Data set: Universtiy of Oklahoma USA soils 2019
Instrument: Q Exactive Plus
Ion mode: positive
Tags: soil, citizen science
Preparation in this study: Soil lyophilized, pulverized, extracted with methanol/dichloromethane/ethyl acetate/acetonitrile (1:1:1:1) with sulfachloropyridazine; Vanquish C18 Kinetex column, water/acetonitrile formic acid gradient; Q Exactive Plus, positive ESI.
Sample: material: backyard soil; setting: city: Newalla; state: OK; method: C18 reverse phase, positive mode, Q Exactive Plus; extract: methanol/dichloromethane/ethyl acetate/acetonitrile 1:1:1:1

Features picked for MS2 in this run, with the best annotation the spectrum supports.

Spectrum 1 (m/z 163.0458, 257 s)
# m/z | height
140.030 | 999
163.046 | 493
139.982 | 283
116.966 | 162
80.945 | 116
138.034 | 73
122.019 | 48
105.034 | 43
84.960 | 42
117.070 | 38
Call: Not annotated.

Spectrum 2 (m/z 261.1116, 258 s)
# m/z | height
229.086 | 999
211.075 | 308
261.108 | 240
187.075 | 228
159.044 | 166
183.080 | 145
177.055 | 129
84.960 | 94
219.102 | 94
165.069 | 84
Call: Ion C15H17O4+, likely [M+H]+ of C15H16O4; structure open. Estimated probability 0.99.
Structure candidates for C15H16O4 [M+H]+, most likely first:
0.13 COC(=O)C=Cc1ccc2c(c1)C1OC1C(C)(C)O2 (in silico)
0.87 not listed
Peak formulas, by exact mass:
m/z 159.044 C10H7O2+
m/z 165.069 C13H9+ (loss of C2H8O4)
m/z 177.055 C10H9O3+ (loss of C5H8O)
m/z 183.080 C13H11O+ (loss of C2H6O3)
m/z 187.075 C12H11O2+ (loss of C3H6O2)
m/z 211.075 C14H11O2+ (loss of CH6O2)
m/z 219.102 C13H15O3+ (loss of C2H2O)
m/z 229.086 C14H13O3+ (loss of CH4O)

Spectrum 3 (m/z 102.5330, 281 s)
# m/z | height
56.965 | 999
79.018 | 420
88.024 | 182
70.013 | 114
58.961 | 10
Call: Not annotated.

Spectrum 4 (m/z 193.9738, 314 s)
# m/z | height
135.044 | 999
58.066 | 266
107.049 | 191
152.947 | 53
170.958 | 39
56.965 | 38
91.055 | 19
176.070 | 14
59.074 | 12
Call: Unknown.

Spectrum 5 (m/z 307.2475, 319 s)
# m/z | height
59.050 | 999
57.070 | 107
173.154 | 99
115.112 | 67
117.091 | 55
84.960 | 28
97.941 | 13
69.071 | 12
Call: Ion C16H35O5+, likely [M+H]+ of C16H34O5; structure open. Class: Organooxygen compounds. Estimated probability 0.99.
Structure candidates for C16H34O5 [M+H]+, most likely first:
0.30 CCCCOCC(C)OCC(C)OCC(C)OCC(C)O
0.24 3-[3-[3-(3-butoxypropoxy)propoxy]propoxy]propan-1-ol, CCCCOCCCOCCCOCCCOCCCO
0.05 2-[2-[2-(2-butoxypropoxy)propoxy]propoxy]propan-1-ol, CCCCOC(C)COC(C)COC(C)COC(C)CO
0.41 not listed
Peak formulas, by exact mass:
m/z 57.070 C4H9+
m/z 59.050 C3H7O+
m/z 115.112 C7H15O+
m/z 117.091 C6H13O2+
m/z 173.154 C10H21O2+

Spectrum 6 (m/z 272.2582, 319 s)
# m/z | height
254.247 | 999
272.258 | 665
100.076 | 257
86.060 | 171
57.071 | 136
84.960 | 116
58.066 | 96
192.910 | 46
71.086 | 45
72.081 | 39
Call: Ion formula C16H34NO2+; adduct and structure open. Estimated probability 1.00.
Peak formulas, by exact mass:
m/z 57.071 C4H9+
m/z 58.066 C3H8N+
m/z 71.086 C5H11+
m/z 86.060 C4H8NO+
m/z 100.076 C5H10NO+
m/z 254.247 C16H32NO+ (loss of H2O)
m/z 272.258 C16H34NO2+ (precursor)

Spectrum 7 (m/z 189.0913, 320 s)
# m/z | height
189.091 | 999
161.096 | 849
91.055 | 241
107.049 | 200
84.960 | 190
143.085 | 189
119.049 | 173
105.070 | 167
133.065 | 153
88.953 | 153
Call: Ion formula C12H13O2+; adduct and structure open. Estimated probability 0.99.
Peak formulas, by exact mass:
m/z 91.055 C7H7+ (loss of C5H6O2)
m/z 105.070 C8H9+ (loss of C4H4O2)
m/z 107.049 C7H7O+ (loss of C5H6O)
m/z 119.049 C8H7O+ (loss of C4H6O)
m/z 133.065 C9H9O+ (loss of C3H4O)
m/z 143.085 C11H11+ (loss of CH2O2)
m/z 161.096 C11H13O+ (loss of CO)
m/z 189.091 C12H13O2+ (precursor)

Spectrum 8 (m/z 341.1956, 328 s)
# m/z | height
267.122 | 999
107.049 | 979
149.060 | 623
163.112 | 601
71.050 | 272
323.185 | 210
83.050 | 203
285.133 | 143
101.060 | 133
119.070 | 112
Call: Ion formula C18H29O6+; adduct and structure open. Estimated probability 1.00.
Peak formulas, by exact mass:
m/z 71.050 C4H7O+
m/z 83.050 C5H7O+
m/z 101.060 C5H9O2+
m/z 107.049 C7H7O+
m/z 119.070 C5H11O3+
m/z 149.060 C9H9O2+
m/z 163.112 C11H15O+
m/z 267.122 C14H19O5+ (loss of C4H10O)
m/z 285.133 C14H21O6+ (loss of C4H8)
m/z 323.185 C18H27O5+ (loss of H2O)

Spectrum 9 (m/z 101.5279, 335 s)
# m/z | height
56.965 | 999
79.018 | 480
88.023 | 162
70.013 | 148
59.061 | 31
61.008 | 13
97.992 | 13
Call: Unassigned.

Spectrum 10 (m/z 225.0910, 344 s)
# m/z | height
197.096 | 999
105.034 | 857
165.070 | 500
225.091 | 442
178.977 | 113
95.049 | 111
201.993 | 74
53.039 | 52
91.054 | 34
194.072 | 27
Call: Ion formula C15H13O2+; adduct and structure open. Estimated probability 1.00.
Peak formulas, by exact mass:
m/z 53.039 C4H5+
m/z 95.049 C6H7O+
m/z 105.034 C7H5O+
m/z 165.070 C13H9+ (loss of C2H4O2)
m/z 197.096 C14H13O+ (loss of CO)
m/z 225.091 C15H13O2+ (precursor)

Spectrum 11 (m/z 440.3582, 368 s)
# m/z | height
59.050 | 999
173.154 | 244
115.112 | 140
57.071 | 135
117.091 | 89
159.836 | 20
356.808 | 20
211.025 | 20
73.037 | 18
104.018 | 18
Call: Ion C22H50NO7+, likely [M+NH4]+ of C22H46O7; structure open. Estimated probability 0.99.
Structure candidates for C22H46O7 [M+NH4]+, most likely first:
0.44 CCCCOCC(C)OCC(C)OCC(C)OCC(C)OCC(C)OCC(C)O
0.14 CCCCOC(C)COC(C)COC(C)COC(C)COC(C)COC(C)CO
0.05 CC(C)COC(C)COC(C)COC(C)COC(C)COC(C)COC(C)CO
0.37 not listed
Peak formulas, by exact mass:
m/z 57.071 C4H9+
m/z 59.050 C3H7O+
m/z 115.112 C7H15O+
m/z 117.091 C6H13O2+
m/z 173.154 C10H21O2+

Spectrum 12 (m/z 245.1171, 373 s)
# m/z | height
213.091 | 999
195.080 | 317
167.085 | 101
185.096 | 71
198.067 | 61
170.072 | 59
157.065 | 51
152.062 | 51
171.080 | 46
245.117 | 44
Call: Ion C15H17O3+, likely [M+H]+ of C15H16O3; structure open. Estimated probability 0.93.
Structure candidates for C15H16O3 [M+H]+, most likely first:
0.13 methyl (E)-3-(2,2-dimethylchromen-6-yl)prop-2-enoate, COC(=O)C=Cc1ccc2c(c1)C=CC(C)(C)O2
0.07 2-methoxy-8,8-dimethyl-2H-pyrano[2,3-f]chromene, COC1C=Cc2ccc3c(c2O1)C=CC(C)(C)O3
0.80 not listed
Peak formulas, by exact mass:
m/z 157.065 C11H9O+ (loss of C4H8O2)
m/z 167.085 C13H11+ (loss of C2H6O3)
m/z 171.080 C12H11O+ (loss of C3H6O2)
m/z 185.096 C13H13O+ (loss of C2H4O2)
m/z 195.080 C14H11O+ (loss of CH6O2)
m/z 213.091 C14H13O2+ (loss of CH4O)
m/z 245.117 C15H17O3+ (precursor)

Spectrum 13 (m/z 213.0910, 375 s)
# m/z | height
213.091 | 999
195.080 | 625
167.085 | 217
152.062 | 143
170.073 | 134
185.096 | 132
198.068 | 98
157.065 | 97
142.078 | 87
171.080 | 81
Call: Ion formula C14H13O2+; adduct and structure open. Estimated probability 1.00. Co-elutes with 12, which gives this ion as a fragment: possibly formed in the source.
Peak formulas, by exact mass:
m/z 142.078 C11H10+•
m/z 152.062 C12H8+•
m/z 157.065 C11H9O+ (loss of C3H4O)
m/z 167.085 C13H11+ (loss of CH2O2)
m/z 170.073 C12H10O+•
m/z 171.080 C12H11O+ (loss of C2H2O)
m/z 185.096 C13H13O+ (loss of CO)
m/z 195.080 C14H11O+ (loss of H2O)
m/z 198.068 C13H10O2+•
m/z 213.091 C14H13O2+ (precursor)

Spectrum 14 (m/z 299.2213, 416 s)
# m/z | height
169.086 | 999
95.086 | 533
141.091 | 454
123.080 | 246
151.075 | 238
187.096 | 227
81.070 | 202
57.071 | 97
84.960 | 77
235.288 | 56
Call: Ion C17H31O4+, likely [M+H]+ of C17H30O4; structure open. Estimated probability 0.90.
Peak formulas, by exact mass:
m/z 57.071 C4H9+
m/z 81.070 C6H9+
m/z 95.086 C7H11+
m/z 123.080 C8H11O+
m/z 141.091 C8H13O2+
m/z 151.075 C9H11O2+
m/z 169.086 C9H13O3+
m/z 187.096 C9H15O4+

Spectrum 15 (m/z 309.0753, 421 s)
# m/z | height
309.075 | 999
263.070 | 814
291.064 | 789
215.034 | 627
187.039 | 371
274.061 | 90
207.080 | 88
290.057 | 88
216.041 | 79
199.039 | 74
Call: Ion C18H13O5+, likely [M+H]+ of C18H12O5; structure open. Estimated probability 0.98.
Peak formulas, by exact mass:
m/z 187.039 C11H7O3+
m/z 199.039 C12H7O3+
m/z 207.080 C15H11O+
m/z 215.034 C12H7O4+ (loss of C6H6O)
m/z 263.070 C17H11O3+ (loss of CH2O2)
m/z 290.057 C18H10O4+•
m/z 291.064 C18H11O4+ (loss of H2O)
m/z 309.075 C18H13O5+ (precursor)

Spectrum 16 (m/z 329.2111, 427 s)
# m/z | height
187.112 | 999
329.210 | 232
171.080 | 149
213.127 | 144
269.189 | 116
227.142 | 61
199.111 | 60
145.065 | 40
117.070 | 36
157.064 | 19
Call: Ion formula C21H29O3+; adduct and structure open. Class: Prenol lipids. Estimated probability 1.00.
Peak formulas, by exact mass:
m/z 171.080 C12H11O+
m/z 187.112 C13H15O+
m/z 199.111 C14H15O+
m/z 213.127 C15H17O+
m/z 227.142 C16H19O+
m/z 269.189 C19H25O+ (loss of C2H4O2)
m/z 329.210 C21H29O3+ (precursor)

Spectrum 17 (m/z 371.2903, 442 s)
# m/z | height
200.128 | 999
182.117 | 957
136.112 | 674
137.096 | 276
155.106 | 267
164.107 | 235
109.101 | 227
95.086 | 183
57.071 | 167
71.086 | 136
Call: Ion formula C20H39N2O4+; adduct and structure open. Estimated probability 1.00.
Peak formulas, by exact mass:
m/z 57.071 C4H9+
m/z 71.086 C5H11+
m/z 95.086 C7H11+
m/z 109.101 C8H13+
m/z 136.112 C9H14N+
m/z 137.096 C9H13O+
m/z 155.106 C9H15O2+
m/z 164.107 C10H14NO+
m/z 182.117 C10H16NO2+
m/z 200.128 C10H18NO3+

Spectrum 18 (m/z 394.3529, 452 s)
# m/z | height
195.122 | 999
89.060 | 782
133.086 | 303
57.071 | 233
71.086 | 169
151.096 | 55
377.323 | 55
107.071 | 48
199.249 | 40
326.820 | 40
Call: Ion C21H48NO5+, likely [M+NH4]+ of C21H44O5; structure open. Class: Organooxygen compounds. Estimated probability 0.97.
Structure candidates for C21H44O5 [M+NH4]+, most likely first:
0.30 2-[2-[2-(2-tridecoxyethoxy)ethoxy]ethoxy]ethanol, CCCCCCCCCCCCCOCCOCCOCCOCCO
0.05 2-[2-[2-[2-(11-methyldodecoxy)ethoxy]ethoxy]ethoxy]ethanol, CC(C)CCCCCCCCCCOCCOCCOCCOCCO
0.65 not listed
Peak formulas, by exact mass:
m/z 57.071 C4H9+
m/z 71.086 C5H11+
m/z 107.071 C4H11O3+
m/z 195.122 C8H19O5+

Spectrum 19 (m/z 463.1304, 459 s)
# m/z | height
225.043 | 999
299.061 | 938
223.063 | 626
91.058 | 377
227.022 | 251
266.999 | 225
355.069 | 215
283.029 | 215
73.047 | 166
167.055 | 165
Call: Ion formula C23H22F3N2O3S+; adduct and structure open. Estimated probability 0.92.
Peak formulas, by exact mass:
m/z 91.058 C4H11S+
m/z 167.055 C6H12FO2S+
m/z 355.069 C19H10F3N2O2+

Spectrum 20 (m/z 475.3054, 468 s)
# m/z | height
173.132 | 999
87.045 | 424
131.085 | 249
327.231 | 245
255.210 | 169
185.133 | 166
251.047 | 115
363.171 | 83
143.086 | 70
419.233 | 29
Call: Ion C28H43O6+, likely [M+H]+ of C28H42O6; structure open. Estimated probability 0.96.
Structure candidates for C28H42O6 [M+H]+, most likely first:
0.21 CC(=O)OCCOCCOCCOC(=O)C1(C)CCCC2(C)c3ccc(C(C)C)cc3CCC12 (in silico)
0.79 not listed
Peak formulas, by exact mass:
m/z 87.045 C4H7O2+
m/z 131.085 C10H11+
m/z 143.086 C11H11+
m/z 173.132 C13H17+
m/z 185.133 C14H17+
m/z 255.210 C19H27+
m/z 327.231 C22H31O2+

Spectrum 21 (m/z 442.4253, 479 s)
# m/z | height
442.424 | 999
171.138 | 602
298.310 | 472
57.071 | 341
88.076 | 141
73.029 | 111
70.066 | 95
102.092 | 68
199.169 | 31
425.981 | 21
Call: Ion formula C27H56NO3+; adduct and structure open. Estimated probability 0.97.
Peak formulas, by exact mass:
m/z 57.071 C4H9+
m/z 70.066 C4H8N+
m/z 73.029 C3H5O2+
m/z 88.076 C4H10NO+
m/z 102.092 C5H12NO+
m/z 171.138 C10H19O2+
m/z 199.169 C12H23O2+
m/z 298.310 C19H40NO+
m/z 442.424 C27H56NO3+ (precursor)

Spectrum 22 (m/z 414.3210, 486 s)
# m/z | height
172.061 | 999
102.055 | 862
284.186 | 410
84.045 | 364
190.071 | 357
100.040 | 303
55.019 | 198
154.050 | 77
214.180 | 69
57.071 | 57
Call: Ion C23H44NO5+, likely [M+H]+ of C23H43NO5; structure open. Estimated probability 0.96.
Peak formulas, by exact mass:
m/z 55.019 C3H3O+
m/z 57.071 C4H9+
m/z 84.045 C4H6NO+
m/z 100.040 C4H6NO2+
m/z 102.055 C4H8NO2+
m/z 154.050 C7H8NO3+
m/z 172.061 C7H10NO4+
m/z 190.071 C7H12NO5+
m/z 214.180 C12H24NO2+
m/z 284.186 C15H26NO4+

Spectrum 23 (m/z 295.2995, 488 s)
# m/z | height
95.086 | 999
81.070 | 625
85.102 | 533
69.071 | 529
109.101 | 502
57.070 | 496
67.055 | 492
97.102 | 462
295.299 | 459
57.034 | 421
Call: Ion formula C20H39O+; adduct and structure open. Estimated probability 0.99.
Peak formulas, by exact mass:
m/z 57.034 C3H5O+
m/z 57.070 C4H9+
m/z 67.055 C5H7+
m/z 69.071 C5H9+
m/z 81.070 C6H9+
m/z 85.102 C6H13+
m/z 95.086 C7H11+
m/z 97.102 C7H13+
m/z 109.101 C8H13+
m/z 295.299 C20H39O+ (precursor)

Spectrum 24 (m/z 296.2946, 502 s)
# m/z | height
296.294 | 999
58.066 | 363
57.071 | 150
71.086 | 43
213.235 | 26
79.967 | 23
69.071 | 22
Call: Ion formula C19H38NO+; adduct and structure open. Estimated probability 1.00.
Peak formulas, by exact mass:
m/z 57.071 C4H9+
m/z 58.066 C3H8N+
m/z 69.071 C5H9+
m/z 71.086 C5H11+
m/z 296.294 C19H38NO+ (precursor)

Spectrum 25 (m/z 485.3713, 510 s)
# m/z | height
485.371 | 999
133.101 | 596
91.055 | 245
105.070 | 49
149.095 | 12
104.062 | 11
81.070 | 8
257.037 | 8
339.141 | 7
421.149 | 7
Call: Ion formula C28H50N2NaO3+; adduct and structure open. This ion alone may not settle the call. Estimated probability 0.92.
Peak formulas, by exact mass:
m/z 91.055 C7H7+
m/z 105.070 C8H9+
m/z 133.101 C10H13+
m/z 485.371 C28H50N2NaO3+ (precursor)

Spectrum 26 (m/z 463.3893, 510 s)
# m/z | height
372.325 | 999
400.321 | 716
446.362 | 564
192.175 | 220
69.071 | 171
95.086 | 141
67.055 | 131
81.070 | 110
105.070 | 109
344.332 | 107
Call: Ion formula C28H51N2O3+; adduct and structure open. Estimated probability 0.94.
Peak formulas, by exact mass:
m/z 67.055 C5H7+
m/z 69.071 C5H9+
m/z 81.070 C6H9+
m/z 95.086 C7H11+
m/z 105.070 C8H9+
m/z 192.175 C13H22N+
m/z 344.332 C24H42N+
m/z 372.325 C25H42NO+ (loss of C3H9NO2)
m/z 400.321 C26H42NO2+ (loss of C2H9NO)
m/z 446.362 C28H48NO3+ (loss of NH3)

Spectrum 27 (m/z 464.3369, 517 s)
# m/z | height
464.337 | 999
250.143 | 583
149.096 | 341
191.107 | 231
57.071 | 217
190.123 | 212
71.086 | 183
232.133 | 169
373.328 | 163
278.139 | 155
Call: Ion formula C27H46NO5+; adduct and structure open. Estimated probability 0.92.
Peak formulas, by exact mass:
m/z 57.071 C4H9+
m/z 71.086 C5H11+
m/z 149.096 C10H13O+
m/z 190.123 C12H16NO+
m/z 191.107 C12H15O2+
m/z 232.133 C14H18NO2+
m/z 250.143 C14H20NO3+
m/z 278.139 C15H20NO4+
m/z 464.337 C27H46NO5+ (precursor)

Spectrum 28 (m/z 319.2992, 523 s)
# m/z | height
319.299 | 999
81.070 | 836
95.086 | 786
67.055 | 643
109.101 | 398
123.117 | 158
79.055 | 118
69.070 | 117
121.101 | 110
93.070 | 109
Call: Ion formula C22H39O+; adduct and structure open. Estimated probability 1.00.
Peak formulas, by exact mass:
m/z 67.055 C5H7+
m/z 69.070 C5H9+
m/z 79.055 C6H7+
m/z 81.070 C6H9+
m/z 93.070 C7H9+
m/z 95.086 C7H11+
m/z 109.101 C8H13+
m/z 121.101 C9H13+
m/z 123.117 C9H15+
m/z 319.299 C22H39O+ (precursor)

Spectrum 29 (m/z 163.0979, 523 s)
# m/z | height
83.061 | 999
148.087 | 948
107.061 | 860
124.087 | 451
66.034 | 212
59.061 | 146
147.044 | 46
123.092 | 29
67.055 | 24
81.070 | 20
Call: Ion formula C8H11N4+; adduct and structure open. Estimated probability 0.96.
Peak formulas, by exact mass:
m/z 59.061 C2H7N2+
m/z 66.034 C4H4N+ (loss of C4H7N3)
m/z 83.061 C4H7N2+ (loss of C4H4N2)
m/z 107.061 C6H7N2+ (loss of C2H4N2)
m/z 124.087 C6H10N3+ (loss of C2HN)

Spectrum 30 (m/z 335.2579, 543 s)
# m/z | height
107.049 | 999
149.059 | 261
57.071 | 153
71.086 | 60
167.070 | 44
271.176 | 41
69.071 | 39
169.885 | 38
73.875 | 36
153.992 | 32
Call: Ion C21H35O3+, likely [M+H]+ of C21H34O3; structure open. Estimated probability 0.99.
Peak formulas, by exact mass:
m/z 57.071 C4H9+
m/z 71.086 C5H11+
m/z 107.049 C7H7O+
m/z 149.059 C9H9O2+
m/z 167.070 C9H11O3+
